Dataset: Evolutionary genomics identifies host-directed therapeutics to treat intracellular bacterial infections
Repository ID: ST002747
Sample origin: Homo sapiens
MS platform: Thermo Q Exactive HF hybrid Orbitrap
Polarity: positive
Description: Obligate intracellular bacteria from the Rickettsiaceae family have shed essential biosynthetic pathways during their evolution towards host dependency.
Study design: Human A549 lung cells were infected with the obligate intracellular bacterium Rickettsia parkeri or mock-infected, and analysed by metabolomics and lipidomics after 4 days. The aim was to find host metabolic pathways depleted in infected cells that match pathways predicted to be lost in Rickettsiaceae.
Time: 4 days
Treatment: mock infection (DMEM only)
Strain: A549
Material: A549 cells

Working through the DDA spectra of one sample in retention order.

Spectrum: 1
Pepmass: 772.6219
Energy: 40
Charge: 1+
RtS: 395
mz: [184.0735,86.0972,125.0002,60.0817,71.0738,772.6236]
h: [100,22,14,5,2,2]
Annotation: ether phosphatidylcholine; PC O-36:2; C44H86NO7P; [M+H]+. Only the total of carbons and double bonds is known.
Peak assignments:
60.0817 C3H10N+
86.0972 C5H12N+
125.0002 C2H6O4P+
184.0735 C5H15NO4P+
772.6236 C44H87NO7P+ (precursor)

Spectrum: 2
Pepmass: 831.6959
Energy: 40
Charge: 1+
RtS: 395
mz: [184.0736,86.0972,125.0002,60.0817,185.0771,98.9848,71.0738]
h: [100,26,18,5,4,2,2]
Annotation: Composition C47H96N2O7P+; not identified further. Another ion of the same compound would help confirm this. Confidence 0.94.
Peak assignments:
60.0817 C3H10N+
86.0972 C5H12N+
125.0002 C2H6O4P+
184.0736 C5H15NO4P+

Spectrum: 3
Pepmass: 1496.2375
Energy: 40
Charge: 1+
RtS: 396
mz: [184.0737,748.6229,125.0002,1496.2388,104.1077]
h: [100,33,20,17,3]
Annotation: [2M+H]+ of PC O-34:0, C42H86NO7P. Another ion of the same compound would help confirm this. Confidence 0.92.
Peak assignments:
125.0002 C2H6O4P+
184.0737 C5H15NO4P+
1496.2388 C84H173N2O14P2+ (precursor)
